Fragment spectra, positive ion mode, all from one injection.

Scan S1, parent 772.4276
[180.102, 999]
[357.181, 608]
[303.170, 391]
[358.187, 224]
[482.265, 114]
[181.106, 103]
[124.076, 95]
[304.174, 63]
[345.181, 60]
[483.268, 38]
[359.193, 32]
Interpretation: Not annotated. Retention time: 257 s.

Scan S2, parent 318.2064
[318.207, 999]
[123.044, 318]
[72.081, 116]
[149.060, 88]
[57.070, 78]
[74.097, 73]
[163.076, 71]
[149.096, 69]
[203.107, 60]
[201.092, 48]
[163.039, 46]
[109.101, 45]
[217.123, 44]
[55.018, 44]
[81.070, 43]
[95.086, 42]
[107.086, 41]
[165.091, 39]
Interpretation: The ion is C19H28NO3+. Retention time: 263 s.
Fragment ions: 55.018 C3H3O+; 57.070 C4H9+; 72.081 C4H10N+; 74.097 C4H12N+; 81.070 C6H9+; 95.086 C7H11+; 107.086 C8H11+; 109.101 C8H13+; 123.044 C7H7O2+; 149.060 C9H9O2+; 149.096 C10H13O+; 163.039 C9H7O3+; 163.076 C10H11O2+; 165.091 C10H13O2+; 201.092 C13H13O2+; 203.107 C13H15O2+; 217.123 C14H17O2+; 318.207 C19H28NO3+ (precursor)

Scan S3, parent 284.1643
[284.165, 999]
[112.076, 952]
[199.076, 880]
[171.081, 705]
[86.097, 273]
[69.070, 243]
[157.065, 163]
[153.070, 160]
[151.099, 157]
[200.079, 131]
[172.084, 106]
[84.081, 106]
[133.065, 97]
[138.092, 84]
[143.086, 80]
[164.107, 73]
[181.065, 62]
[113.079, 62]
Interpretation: Likely formula C18H21NO2 ([M+H]+, ion C18H22NO2+). Retention time: 263 s.
Ranked candidates for C18H21NO2 [M+H]+: 14% O=C(C=CC=CC=Cc1ccc(O)cc1)N1CCCCC1 (in silico); 86% something else
Fragment ions: 69.070 C5H9+; 84.081 C5H10N+; 86.097 C5H12N+; 112.076 C6H10NO+; 133.065 C9H9O+; 138.092 C8H12NO+; 143.086 C11H11+; 151.099 C9H13NO+•; 153.070 C12H9+; 157.065 C11H9O+; 164.107 C10H14NO+; 171.081 C12H11O+; 181.065 C13H9O+; 199.076 C13H11O2+; 284.165 C18H22NO2+ (precursor)

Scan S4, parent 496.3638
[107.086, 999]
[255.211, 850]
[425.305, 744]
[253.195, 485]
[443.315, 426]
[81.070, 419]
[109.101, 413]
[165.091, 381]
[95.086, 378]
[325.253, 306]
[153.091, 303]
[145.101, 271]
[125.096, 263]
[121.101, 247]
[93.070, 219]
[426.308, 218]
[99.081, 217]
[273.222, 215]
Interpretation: Likely formula C28H46O6 ([M+NH4]+, ion C28H50NO6+). Class: Steroids and steroid derivatives. Retention time: 263 s.
Fragment ions: 81.070 C6H9+; 93.070 C7H9+; 95.086 C7H11+; 99.081 C6H11O+; 107.086 C8H11+; 109.101 C8H13+; 121.101 C9H13+; 125.096 C8H13O+; 145.101 C11H13+; 153.091 C9H13O2+; 165.091 C10H13O2+; 253.195 C19H25+; 255.211 C19H27+; 273.222 C19H29O+; 425.305 C28H41O3+; 443.315 C28H43O4+

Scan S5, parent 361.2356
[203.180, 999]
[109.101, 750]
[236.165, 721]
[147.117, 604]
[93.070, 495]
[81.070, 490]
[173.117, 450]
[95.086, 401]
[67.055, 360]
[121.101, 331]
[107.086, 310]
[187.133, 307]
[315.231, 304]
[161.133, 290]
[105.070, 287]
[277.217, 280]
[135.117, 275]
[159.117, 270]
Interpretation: The ion is C22H33O4+. Retention time: 265 s.
Fragment ions: 67.055 C5H7+; 81.070 C6H9+; 93.070 C7H9+; 95.086 C7H11+; 105.070 C8H9+; 107.086 C8H11+; 109.101 C8H13+; 121.101 C9H13+; 135.117 C10H15+; 147.117 C11H15+; 159.117 C12H15+; 161.133 C12H17+; 173.117 C9H17O3+; 187.133 C10H19O3+; 203.180 C15H23+; 277.217 C18H29O2+; 315.231 C21H31O2+

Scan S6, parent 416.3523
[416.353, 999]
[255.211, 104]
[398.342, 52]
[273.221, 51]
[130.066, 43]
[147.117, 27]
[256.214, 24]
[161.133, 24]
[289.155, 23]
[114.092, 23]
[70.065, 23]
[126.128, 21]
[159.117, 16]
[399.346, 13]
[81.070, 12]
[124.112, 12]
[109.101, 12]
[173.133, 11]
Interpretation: Formula C27H45NO2, ion [M+H]+. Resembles Tomatidine (CC1CCC2(NC1)OC1CC3C4CCC5CC(O)CCC5(C)C4CCC3(C)C1C2C) but not peak for peak; possibly an isomer. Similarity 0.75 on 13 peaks. Retention time: 266 s.
Fragment ions: 70.065 C4H8N+; 114.092 C6H12NO+; 124.112 C8H14N+; 126.128 C8H16N+; 147.117 C11H15+; 159.117 C12H15+; 161.133 C12H17+; 255.211 C19H27+; 273.221 C19H29O+; 398.342 C27H44NO+; 416.353 C27H46NO2+ (precursor)

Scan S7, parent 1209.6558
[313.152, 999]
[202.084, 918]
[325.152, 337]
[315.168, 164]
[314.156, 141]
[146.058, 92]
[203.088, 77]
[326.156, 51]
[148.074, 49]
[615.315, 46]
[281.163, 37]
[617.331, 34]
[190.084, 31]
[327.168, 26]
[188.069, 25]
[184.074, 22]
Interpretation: No confident match or formula. Retention time: 266 s.

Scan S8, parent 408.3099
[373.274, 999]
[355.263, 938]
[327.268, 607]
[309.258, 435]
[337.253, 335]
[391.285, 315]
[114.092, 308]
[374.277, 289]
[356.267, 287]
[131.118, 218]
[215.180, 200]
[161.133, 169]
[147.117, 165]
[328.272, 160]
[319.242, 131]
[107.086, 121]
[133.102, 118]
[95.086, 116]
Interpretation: The ion is C24H42NO4+. Retention time: 269 s.
Fragment ions: 95.086 C7H11+; 107.086 C8H11+; 133.102 C10H13+; 147.117 C11H15+; 161.133 C12H17+; 215.180 C16H23+; 309.258 C23H33+; 319.242 C24H31+; 327.268 C23H35O+; 337.253 C24H33O+; 355.263 C24H35O2+; 373.274 C24H37O3+; 391.285 C24H39O4+

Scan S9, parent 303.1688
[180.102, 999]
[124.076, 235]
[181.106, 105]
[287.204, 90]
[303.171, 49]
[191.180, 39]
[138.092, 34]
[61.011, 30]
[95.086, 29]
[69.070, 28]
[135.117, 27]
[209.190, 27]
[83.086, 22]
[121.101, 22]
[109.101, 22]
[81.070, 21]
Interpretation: Unknown. Retention time: 270 s.

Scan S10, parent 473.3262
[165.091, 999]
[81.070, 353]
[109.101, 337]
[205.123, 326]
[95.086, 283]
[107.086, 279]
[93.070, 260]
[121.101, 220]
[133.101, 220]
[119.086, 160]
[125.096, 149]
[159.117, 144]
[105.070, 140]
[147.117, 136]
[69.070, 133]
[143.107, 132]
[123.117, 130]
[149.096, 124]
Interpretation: The ion is C29H45O5+. Retention time: 271 s.
Ranked candidates for C29H44O5 [M+H]+: 5% COc1cc(C)c(OC)c(CC=C(C)CC(O)C=C(C)CCCC(C)C(=O)CC2OC2(C)C)c1; 4% COc1cc(C)c(OC)c(CC=C(C)CC(=O)C=C(C)CCCC(C)C(=O)CCC(C)(C)O)c1; 4% COc1cc(C)c(OC)c(CC=C(C)CC(O)C=C(C)CCC=C(C)C2CC(O)C(C)(C)O2)c1; 3% COc1cc(C)c(OC)c(CC=C(C)CC(=O)CC2(C)CCCC2(C)C(=O)CCC(C)(C)O)c1; 3% COc1cc(C)c(OC)c(CC=C(C)CC(=O)C=C(C)CCC=C(C)CCC(O)C(C)(C)O)c1; 81% something else
Fragment ions: 69.070 C5H9+; 81.070 C6H9+; 93.070 C7H9+; 95.086 C7H11+; 105.070 C8H9+; 107.086 C8H11+; 109.101 C8H13+; 119.086 C9H11+; 121.101 C9H13+; 123.117 C9H15+; 125.096 C8H13O+; 133.101 C10H13+; 143.107 C8H15O2+; 147.117 C11H15+; 149.096 C10H13O+; 159.117 C12H15+; 165.091 C10H13O2+; 205.123 C13H17O2+

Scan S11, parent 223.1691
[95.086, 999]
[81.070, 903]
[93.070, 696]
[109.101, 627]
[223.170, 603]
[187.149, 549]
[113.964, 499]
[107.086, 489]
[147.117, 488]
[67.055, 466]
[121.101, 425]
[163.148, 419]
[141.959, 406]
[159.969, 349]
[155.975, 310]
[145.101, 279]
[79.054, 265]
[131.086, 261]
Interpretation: The ion is C14H23O2+. Retention time: 275 s.
Fragment ions: 67.055 C5H7+; 79.054 C6H7+; 81.070 C6H9+; 93.070 C7H9+; 95.086 C7H11+; 107.086 C8H11+; 109.101 C8H13+; 121.101 C9H13+; 145.101 C11H13+; 147.117 C11H15+; 163.148 C12H19+; 187.149 C14H19+; 223.170 C14H23O2+ (precursor)

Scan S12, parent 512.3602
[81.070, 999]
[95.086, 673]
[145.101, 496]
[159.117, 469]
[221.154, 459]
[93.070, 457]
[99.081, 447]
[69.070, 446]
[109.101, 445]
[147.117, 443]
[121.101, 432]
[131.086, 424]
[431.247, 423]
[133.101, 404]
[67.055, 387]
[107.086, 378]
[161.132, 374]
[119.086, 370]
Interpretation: Likely formula C28H46O7 ([M+NH4]+, ion C28H50NO7+). Retention time: 275 s.
Ranked candidates for C28H46O7 [M+NH4]+: 11% Pladienolide A, CCC(O)C(C)C1OC1CC(C)C=CC=C(C)C1OC(=O)CC(O)CCC(C)(O)C(O)C=CC1C; 11% CCC(O)C(C)C1OC1CC(C)C=CC=CC1OC(=O)C(C)C(O)CCC(C)(O)C(O)C=CC1C; 5% CC=CCCC(O)C1CCC(C(O)CCCCCC(=O)CCCCC2CC(CC(C)=O)C(=O)O2)O1; 73% something else
Fragment ions: 67.055 C5H7+; 69.070 C5H9+; 81.070 C6H9+; 93.070 C7H9+; 95.086 C7H11+; 99.081 C6H11O+; 107.086 C8H11+; 109.101 C8H13+; 119.086 C9H11+; 121.101 C9H13+; 131.086 C10H11+; 133.101 C10H13+; 145.101 C11H13+; 147.117 C11H15+; 159.117 C12H15+; 161.132 C12H17+; 221.154 C14H21O2+

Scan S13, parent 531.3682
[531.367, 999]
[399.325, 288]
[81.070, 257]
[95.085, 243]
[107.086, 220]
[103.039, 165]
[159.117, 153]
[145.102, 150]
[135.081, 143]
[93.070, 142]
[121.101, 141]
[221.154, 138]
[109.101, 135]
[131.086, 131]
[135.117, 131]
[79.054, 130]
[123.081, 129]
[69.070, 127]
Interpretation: The ion is C32H51O6+. Retention time: 275 s.
Fragment ions: 69.070 C5H9+; 79.054 C6H7+; 81.070 C6H9+; 93.070 C7H9+; 95.085 C7H11+; 103.039 C4H7O3+; 107.086 C8H11+; 109.101 C8H13+; 121.101 C9H13+; 123.081 C8H11O+; 131.086 C10H11+; 135.081 C9H11O+; 135.117 C10H15+; 145.102 C11H13+; 159.117 C12H15+; 221.154 C14H21O2+; 399.325 C27H43O2+; 531.367 C32H51O6+ (precursor)

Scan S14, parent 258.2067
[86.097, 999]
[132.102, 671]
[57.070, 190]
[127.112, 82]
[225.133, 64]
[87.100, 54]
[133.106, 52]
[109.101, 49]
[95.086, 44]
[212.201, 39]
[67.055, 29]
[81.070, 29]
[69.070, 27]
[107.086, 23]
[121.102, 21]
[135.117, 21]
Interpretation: Likely formula C14H27NO3 ([M+H]+, ion C14H28NO3+). Retention time: 276 s.
Ranked candidates for C14H27NO3 [M+H]+: 14% Leu-C8:0, CCCCCCCC(=O)NC(CC(C)C)C(=O)O; 6% 3-methyl-2-(octanoylamino)pentanoic acid, CCCCCCCC(=O)NC(C(=O)O)C(C)CC (in silico); 80% something else
Fragment ions: 57.070 C4H9+; 86.097 C5H12N+; 95.086 C7H11+; 109.101 C8H13+; 127.112 C8H15O+; 132.102 C6H14NO2+

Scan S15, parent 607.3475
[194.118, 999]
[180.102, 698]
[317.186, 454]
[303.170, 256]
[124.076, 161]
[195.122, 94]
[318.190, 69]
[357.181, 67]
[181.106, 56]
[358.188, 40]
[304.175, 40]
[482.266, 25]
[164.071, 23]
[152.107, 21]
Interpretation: Likely formula C34H46N4O6 ([M+H]+, ion C34H47N4O6+). Retention time: 279 s.
Fragment ions: 124.076 C7H10NO+; 180.102 C10H14NO2+; 194.118 C11H16NO2+; 303.170 C17H23N2O3+; 317.186 C18H25N2O3+; 357.181 C20H25N2O4+

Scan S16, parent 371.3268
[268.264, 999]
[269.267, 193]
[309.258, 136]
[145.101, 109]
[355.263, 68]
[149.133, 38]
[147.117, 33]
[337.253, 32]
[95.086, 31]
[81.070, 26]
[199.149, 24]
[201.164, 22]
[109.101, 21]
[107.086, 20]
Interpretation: The ion is C21H43N2O3+. Retention time: 283 s.
Fragment ions: 145.101 C11H13+; 268.264 C17H34NO+

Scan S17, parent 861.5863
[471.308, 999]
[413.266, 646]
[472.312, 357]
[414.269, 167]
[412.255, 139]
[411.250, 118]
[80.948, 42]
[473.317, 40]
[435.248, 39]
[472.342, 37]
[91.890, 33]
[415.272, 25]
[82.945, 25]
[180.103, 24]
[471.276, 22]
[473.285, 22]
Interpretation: Unassigned. Retention time: 284 s.

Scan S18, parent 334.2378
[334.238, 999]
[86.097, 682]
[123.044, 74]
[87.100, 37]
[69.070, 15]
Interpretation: Likely formula C20H31NO3 ([M+H]+, ion C20H32NO3+). Retention time: 284 s.
Ranked candidates for C20H31NO3 [M+H]+: 22% O=C(CCCCCCCCc1ccc(O)c(O)c1)N1CCCCC1 (in silico); 78% something else
Fragment ions: 86.097 C5H12N+; 123.044 C7H7O2+; 334.238 C20H32NO3+ (precursor)

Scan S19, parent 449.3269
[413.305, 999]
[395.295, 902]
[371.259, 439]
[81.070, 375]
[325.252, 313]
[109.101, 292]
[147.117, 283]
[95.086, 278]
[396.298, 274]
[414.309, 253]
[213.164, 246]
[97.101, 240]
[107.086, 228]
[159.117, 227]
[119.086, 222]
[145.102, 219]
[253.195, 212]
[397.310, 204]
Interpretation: Unassigned. Retention time: 284 s.

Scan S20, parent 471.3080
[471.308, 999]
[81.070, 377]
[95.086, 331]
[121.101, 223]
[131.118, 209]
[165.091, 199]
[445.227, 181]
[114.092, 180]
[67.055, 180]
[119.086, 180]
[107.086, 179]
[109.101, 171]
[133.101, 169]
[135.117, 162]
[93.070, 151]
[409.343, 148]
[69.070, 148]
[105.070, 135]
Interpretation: The ion is C27H44NaO5+. This ion alone may not settle the call. Possibly an in-source product of S17. Retention time: 285 s.
Fragment ions: 67.055 C5H7+; 69.070 C5H9+; 81.070 C6H9+; 93.070 C7H9+; 95.086 C7H11+; 105.070 C8H9+; 107.086 C8H11+; 109.101 C8H13+; 119.086 C9H11+; 121.101 C9H13+; 133.101 C10H13+; 135.117 C10H15+; 165.091 C10H13O2+; 471.308 C27H44NaO5+ (precursor)

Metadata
Sample origin: Homo sapiens
Mass spectrometer: Q Exactive
Preparation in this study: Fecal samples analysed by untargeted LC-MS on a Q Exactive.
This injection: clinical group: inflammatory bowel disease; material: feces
Study: IBD Stool Samples Metabolomics
Keywords: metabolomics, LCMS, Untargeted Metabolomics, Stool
